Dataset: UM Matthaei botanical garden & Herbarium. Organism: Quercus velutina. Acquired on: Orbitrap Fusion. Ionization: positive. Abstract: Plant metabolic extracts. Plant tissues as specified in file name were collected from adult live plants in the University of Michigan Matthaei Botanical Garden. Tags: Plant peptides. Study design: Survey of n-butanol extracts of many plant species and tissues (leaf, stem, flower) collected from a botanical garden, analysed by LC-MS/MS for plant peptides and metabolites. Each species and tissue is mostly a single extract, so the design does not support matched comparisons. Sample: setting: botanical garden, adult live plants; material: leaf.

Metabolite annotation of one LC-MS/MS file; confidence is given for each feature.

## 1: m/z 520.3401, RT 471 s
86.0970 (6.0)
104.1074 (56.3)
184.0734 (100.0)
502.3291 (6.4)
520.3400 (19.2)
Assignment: Lipid: LPC 18:2 (C26H50NO7P, [M+H]+).
Assigned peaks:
520.3400 = precursor
502.3291 = C26H49NO6P+
184.0734 = C5H15NO4P+
104.1074 = C5H14NO+
86.0970 = C5H12N+

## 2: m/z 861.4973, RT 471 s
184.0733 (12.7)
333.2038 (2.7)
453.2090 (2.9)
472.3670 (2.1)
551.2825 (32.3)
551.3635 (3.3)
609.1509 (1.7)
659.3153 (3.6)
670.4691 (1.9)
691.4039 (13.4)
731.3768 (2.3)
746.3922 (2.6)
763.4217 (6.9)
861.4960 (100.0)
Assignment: Unassigned.

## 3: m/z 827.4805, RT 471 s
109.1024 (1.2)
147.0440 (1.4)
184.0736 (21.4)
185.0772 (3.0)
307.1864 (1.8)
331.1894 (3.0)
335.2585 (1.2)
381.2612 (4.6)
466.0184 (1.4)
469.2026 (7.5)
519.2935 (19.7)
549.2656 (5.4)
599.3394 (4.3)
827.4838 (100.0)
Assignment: No confident match or formula.

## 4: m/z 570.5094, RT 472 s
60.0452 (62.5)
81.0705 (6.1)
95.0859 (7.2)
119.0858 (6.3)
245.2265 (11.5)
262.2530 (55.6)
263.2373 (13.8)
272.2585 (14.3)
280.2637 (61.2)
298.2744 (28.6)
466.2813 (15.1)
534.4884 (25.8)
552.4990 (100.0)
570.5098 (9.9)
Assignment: The ion is C34H68NO5+. (p = 1.00).
Assigned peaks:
570.5098 = precursor
552.4990 = C34H66NO4+
534.4884 = C34H64NO3+
298.2744 = C18H36NO2+
280.2637 = C18H34NO+
272.2585 = C16H34NO2+
263.2373 = C18H31O+
262.2530 = C18H32N+
245.2265 = C18H29+
119.0858 = C9H11+
95.0859 = C7H11+
81.0705 = C6H9+
60.0452 = C2H6NO+

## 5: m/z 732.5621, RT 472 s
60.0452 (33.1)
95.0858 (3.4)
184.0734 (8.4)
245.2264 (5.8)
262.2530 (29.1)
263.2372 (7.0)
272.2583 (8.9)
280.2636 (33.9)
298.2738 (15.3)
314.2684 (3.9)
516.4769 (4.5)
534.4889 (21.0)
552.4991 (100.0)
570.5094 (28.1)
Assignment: Ion C40H78NO10+, likely [M+H]+ of C40H77NO10; structure open. (p = 0.99).
Assigned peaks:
570.5094 = C34H68NO5+
552.4991 = C34H66NO4+
534.4889 = C34H64NO3+
298.2738 = C18H36NO2+
280.2636 = C18H34NO+
272.2583 = C16H34NO2+
263.2372 = C18H31O+
262.2530 = C18H32N+
245.2264 = C18H29+
60.0452 = C2H6NO+

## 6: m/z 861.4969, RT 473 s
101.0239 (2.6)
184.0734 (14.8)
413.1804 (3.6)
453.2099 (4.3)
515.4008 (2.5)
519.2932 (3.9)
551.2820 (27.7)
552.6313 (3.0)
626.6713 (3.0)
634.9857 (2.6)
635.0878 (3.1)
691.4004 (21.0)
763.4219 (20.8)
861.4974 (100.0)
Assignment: No annotation.

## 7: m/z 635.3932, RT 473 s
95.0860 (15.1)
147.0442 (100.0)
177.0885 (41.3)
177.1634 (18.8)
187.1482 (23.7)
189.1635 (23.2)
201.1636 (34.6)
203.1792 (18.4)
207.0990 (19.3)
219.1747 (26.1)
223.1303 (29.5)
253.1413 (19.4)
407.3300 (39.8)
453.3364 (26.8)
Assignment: Ion C39H55O7+, likely [M+H]+ of C39H54O7; structure open. (p = 0.90).
Assigned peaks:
453.3364 = C30H45O3+
407.3300 = C29H43O+
219.1747 = C15H23O+
203.1792 = C15H23+
201.1636 = C15H21+
189.1635 = C14H21+
187.1482 = C14H19+
177.1634 = C13H21+
147.0442 = C9H7O2+
95.0860 = C7H11+

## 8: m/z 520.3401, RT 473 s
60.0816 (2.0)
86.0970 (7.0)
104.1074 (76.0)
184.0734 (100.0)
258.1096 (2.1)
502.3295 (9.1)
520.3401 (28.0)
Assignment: Level 3: LPC 18:2 | C26H50NO7P | [M+H]+.
Assigned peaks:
520.3401 = precursor
502.3295 = C26H49NO6P+
184.0734 = C5H15NO4P+
104.1074 = C5H14NO+
86.0970 = C5H12N+

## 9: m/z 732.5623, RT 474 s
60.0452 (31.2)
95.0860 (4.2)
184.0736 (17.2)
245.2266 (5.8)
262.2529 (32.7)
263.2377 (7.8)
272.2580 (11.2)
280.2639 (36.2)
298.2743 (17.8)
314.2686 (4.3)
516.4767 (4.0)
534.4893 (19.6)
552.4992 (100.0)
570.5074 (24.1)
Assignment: Ion C40H78NO10+, likely [M+H]+ of C40H77NO10; structure open. Likely class: Sphingolipids. (p = 0.99).
Assigned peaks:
570.5074 = C34H68NO5+
552.4992 = C34H66NO4+
534.4893 = C34H64NO3+
314.2686 = C18H36NO3+
298.2743 = C18H36NO2+
280.2639 = C18H34NO+
272.2580 = C16H34NO2+
263.2377 = C18H31O+
262.2529 = C18H32N+
245.2266 = C18H29+
184.0736 = C9H12O4+•
95.0860 = C7H11+
60.0452 = C2H6NO+

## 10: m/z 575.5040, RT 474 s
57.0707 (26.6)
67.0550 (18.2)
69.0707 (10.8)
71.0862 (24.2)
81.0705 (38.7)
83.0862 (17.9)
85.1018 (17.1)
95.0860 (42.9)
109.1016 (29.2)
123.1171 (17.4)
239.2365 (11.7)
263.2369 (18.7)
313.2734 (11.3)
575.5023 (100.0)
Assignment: Ion C37H67O4+, likely [M+H-H2O]+ of C37H68O5; structure open. (p = 0.95).
Assigned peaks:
575.5023 = precursor
313.2734 = C19H37O3+
263.2369 = C18H31O+
239.2365 = C16H31O+
123.1171 = C9H15+
109.1016 = C8H13+
95.0860 = C7H11+
85.1018 = C6H13+
83.0862 = C6H11+
81.0705 = C6H9+
71.0862 = C5H11+
69.0707 = C5H9+
67.0550 = C5H7+
57.0707 = C4H9+

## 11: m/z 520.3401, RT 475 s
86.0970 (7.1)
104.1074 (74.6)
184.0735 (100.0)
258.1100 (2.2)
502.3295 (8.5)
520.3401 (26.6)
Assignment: Lipid: LPC 18:2 (C26H50NO7P, [M+H]+).
Assigned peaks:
520.3401 = precursor
502.3295 = C26H49NO6P+
184.0735 = C5H15NO4P+
104.1074 = C5H14NO+
86.0970 = C5H12N+

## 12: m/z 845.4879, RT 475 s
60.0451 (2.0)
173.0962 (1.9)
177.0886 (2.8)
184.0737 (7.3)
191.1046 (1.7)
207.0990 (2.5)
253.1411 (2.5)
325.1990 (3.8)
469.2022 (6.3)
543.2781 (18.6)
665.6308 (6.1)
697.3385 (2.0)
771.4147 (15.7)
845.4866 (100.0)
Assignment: No annotation.

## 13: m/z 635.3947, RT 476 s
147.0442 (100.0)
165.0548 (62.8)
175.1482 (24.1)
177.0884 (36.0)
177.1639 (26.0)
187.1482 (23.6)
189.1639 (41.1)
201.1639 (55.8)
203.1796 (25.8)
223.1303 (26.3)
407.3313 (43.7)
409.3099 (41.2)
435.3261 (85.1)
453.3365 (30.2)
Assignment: Ion C39H55O7+, likely [M+H]+ of C39H54O7; structure open. (p = 0.97).
Assigned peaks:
453.3365 = C30H45O3+
435.3261 = C30H43O2+
409.3099 = C28H41O2+
407.3313 = C29H43O+
203.1796 = C15H23+
201.1639 = C15H21+
189.1639 = C14H21+
187.1482 = C14H19+
177.1639 = C13H21+
175.1482 = C13H19+
165.0548 = C9H9O3+
147.0442 = C9H7O2+

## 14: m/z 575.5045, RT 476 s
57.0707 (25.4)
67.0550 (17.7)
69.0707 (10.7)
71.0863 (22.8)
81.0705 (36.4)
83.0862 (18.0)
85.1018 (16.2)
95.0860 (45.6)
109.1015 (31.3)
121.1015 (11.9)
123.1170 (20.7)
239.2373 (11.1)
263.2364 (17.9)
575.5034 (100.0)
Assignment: Ion C37H67O4+, likely [M+H-H2O]+ of C37H68O5; structure open. (p = 0.95).
Assigned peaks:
575.5034 = precursor
263.2364 = C18H31O+
239.2373 = C16H31O+
123.1170 = C9H15+
121.1015 = C9H13+
109.1015 = C8H13+
95.0860 = C7H11+
85.1018 = C6H13+
83.0862 = C6H11+
81.0705 = C6H9+
71.0863 = C5H11+
69.0707 = C5H9+
67.0550 = C5H7+
57.0707 = C4H9+

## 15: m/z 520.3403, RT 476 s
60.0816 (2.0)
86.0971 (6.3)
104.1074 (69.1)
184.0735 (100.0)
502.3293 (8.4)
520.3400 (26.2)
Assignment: lysophosphatidylcholine; LPC 18:2; C26H50NO7P; [M+H]+. Double-bond position and branching are not determined.
Assigned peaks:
520.3400 = precursor
502.3293 = C26H49NO6P+
184.0735 = C5H15NO4P+
104.1074 = C5H14NO+
86.0971 = C5H12N+

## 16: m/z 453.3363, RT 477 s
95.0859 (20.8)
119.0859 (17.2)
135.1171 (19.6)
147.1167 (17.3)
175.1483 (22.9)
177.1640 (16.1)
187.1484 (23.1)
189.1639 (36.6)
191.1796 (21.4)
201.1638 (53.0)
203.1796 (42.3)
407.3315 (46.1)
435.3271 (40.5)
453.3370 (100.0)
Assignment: The ion is C30H45O3+. (p = 1.00).
Assigned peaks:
453.3370 = precursor
435.3271 = C30H43O2+
407.3315 = C29H43O+
203.1796 = C15H23+
201.1638 = C15H21+
191.1796 = C14H23+
189.1639 = C14H21+
187.1484 = C14H19+
177.1640 = C13H21+
175.1483 = C13H19+
147.1167 = C11H15+
135.1171 = C10H15+
119.0859 = C9H11+
95.0859 = C7H11+

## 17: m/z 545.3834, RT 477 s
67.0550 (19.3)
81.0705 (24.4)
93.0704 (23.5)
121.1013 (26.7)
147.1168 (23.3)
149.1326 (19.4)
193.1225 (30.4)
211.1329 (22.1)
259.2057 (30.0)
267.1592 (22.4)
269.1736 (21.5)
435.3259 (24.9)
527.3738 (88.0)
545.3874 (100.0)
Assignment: The ion is C33H53O6+. (p = 0.98).
Assigned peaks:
545.3874 = precursor
527.3738 = C33H51O5+
435.3259 = C30H43O2+
267.1592 = C15H23O4+
259.2057 = C18H27O+
211.1329 = C12H19O3+
193.1225 = C12H17O2+
149.1326 = C11H17+
147.1168 = C11H15+
121.1013 = C9H13+
93.0704 = C7H9+
81.0705 = C6H9+
67.0550 = C5H7+

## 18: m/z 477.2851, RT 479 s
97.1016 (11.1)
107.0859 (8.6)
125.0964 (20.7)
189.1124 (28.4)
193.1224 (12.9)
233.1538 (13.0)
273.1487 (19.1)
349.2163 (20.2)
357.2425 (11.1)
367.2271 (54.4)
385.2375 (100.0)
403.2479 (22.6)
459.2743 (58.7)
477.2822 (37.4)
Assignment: The ion is C27H41O7+. (p = 0.99).
Assigned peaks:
477.2822 = precursor
459.2743 = C27H39O6+
403.2479 = C24H35O5+
385.2375 = C24H33O4+
367.2271 = C24H31O3+
357.2425 = C23H33O3+
349.2163 = C24H29O2+
273.1487 = C17H21O3+
233.1538 = C15H21O2+
193.1224 = C12H17O2+
189.1124 = C9H17O4+
125.0964 = C8H13O+
107.0859 = C8H11+
97.1016 = C7H13+

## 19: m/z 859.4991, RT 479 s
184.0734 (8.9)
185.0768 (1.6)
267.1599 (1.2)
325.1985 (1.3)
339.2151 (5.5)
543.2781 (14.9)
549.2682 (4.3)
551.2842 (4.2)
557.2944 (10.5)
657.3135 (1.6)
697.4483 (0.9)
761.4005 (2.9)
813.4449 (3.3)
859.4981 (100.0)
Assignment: Not annotated.

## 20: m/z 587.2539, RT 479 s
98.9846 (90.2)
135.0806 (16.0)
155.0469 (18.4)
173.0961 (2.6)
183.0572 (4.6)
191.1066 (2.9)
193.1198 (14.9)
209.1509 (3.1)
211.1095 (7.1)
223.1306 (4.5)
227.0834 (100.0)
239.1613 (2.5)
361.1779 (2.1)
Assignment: Unassigned.

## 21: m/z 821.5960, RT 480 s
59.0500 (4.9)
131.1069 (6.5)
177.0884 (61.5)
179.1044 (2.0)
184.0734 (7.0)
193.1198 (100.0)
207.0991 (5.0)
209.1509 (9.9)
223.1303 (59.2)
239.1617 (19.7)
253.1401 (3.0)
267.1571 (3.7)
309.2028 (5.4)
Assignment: No confident match or formula.

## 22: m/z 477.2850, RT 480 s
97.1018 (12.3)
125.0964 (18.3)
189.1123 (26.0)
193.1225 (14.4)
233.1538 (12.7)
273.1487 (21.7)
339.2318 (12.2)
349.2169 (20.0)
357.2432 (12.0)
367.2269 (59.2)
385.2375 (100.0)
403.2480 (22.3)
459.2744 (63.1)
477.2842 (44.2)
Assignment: The ion is C27H41O7+. (p = 0.99).
Assigned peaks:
477.2842 = precursor
459.2744 = C27H39O6+
403.2480 = C24H35O5+
385.2375 = C24H33O4+
367.2269 = C24H31O3+
357.2432 = C23H33O3+
349.2169 = C24H29O2+
339.2318 = C23H31O2+
273.1487 = C17H21O3+
233.1538 = C15H21O2+
193.1225 = C12H17O2+
189.1123 = C9H17O4+
125.0964 = C8H13O+
97.1018 = C7H13+

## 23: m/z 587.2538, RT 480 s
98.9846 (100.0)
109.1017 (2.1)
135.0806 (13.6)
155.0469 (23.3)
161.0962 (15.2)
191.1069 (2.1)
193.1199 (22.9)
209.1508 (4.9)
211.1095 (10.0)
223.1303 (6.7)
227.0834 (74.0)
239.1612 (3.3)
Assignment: No confident match or formula.

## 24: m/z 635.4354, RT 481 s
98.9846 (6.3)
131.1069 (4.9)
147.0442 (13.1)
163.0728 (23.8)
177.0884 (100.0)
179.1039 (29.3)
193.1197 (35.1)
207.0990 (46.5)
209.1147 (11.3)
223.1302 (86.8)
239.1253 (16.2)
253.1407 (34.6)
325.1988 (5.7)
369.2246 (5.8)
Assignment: No annotation.

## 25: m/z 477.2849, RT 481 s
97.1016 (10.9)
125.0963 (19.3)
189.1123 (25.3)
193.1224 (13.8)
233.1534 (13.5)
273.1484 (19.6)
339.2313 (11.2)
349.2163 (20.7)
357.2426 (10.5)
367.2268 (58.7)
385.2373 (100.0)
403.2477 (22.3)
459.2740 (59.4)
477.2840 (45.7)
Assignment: The ion is C27H41O7+. (p = 0.99).
Assigned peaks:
477.2840 = precursor
459.2740 = C27H39O6+
403.2477 = C24H35O5+
385.2373 = C24H33O4+
367.2268 = C24H31O3+
357.2426 = C23H33O3+
349.2163 = C24H29O2+
339.2313 = C23H31O2+
273.1484 = C17H21O3+
233.1534 = C15H21O2+
193.1224 = C12H17O2+
189.1123 = C9H17O4+
125.0963 = C8H13O+
97.1016 = C7H13+

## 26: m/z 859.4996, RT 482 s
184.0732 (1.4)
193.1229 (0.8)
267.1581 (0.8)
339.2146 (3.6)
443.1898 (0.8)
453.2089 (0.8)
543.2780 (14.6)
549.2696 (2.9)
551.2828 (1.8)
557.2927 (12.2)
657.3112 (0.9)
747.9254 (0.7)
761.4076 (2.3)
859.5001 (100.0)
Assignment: Unknown.

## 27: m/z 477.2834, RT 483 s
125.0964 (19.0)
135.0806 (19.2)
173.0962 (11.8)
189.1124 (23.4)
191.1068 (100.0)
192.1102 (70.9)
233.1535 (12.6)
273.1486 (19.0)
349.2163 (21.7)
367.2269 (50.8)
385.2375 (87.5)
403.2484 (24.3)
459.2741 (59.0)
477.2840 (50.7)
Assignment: The ion is C27H41O7+. (p = 0.99).
Assigned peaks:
477.2840 = precursor
459.2741 = C27H39O6+
403.2484 = C24H35O5+
385.2375 = C24H33O4+
367.2269 = C24H31O3+
349.2163 = C24H29O2+
273.1486 = C17H21O3+
233.1535 = C15H21O2+
191.1068 = C12H15O2+
189.1124 = C9H17O4+
173.0962 = C12H13O+
135.0806 = C9H11O+
125.0964 = C8H13O+

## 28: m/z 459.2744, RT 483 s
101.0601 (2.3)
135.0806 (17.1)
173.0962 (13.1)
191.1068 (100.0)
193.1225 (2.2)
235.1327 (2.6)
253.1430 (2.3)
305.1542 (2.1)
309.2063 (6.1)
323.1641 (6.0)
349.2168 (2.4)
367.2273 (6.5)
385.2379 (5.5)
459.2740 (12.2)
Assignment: The ion is C27H39O6+. (p = 0.99).
Assigned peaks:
459.2740 = precursor
385.2379 = C24H33O4+
367.2273 = C24H31O3+
309.2063 = C18H29O4+
191.1068 = C12H15O2+
173.0962 = C12H13O+
135.0806 = C9H11O+

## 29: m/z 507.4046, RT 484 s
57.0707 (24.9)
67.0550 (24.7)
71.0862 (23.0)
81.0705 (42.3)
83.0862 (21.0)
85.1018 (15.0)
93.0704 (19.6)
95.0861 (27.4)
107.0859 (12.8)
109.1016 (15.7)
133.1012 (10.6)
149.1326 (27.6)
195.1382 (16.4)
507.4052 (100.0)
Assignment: Best ion formula, uncertain: C31H55O5+.
Assigned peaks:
507.4052 = precursor
195.1382 = C12H19O2+
149.1326 = C11H17+
133.1012 = C10H13+
109.1016 = C8H13+
107.0859 = C8H11+
95.0861 = C7H11+
93.0704 = C7H9+
85.1018 = C6H13+
83.0862 = C6H11+
81.0705 = C6H9+
71.0862 = C5H11+
67.0550 = C5H7+
57.0707 = C4H9+

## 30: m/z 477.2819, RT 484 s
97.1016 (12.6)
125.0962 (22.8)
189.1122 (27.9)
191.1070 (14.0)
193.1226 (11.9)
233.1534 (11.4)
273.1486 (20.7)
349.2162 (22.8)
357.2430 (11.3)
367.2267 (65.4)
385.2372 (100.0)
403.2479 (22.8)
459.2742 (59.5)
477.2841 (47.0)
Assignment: The ion is C27H41O7+. (p = 0.99).
Assigned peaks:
477.2841 = precursor
459.2742 = C27H39O6+
403.2479 = C24H35O5+
385.2372 = C24H33O4+
367.2267 = C24H31O3+
357.2430 = C23H33O3+
349.2162 = C24H29O2+
273.1486 = C17H21O3+
233.1534 = C15H21O2+
193.1226 = C12H17O2+
191.1070 = C12H15O2+
189.1122 = C9H17O4+
125.0962 = C8H13O+
97.1016 = C7H13+
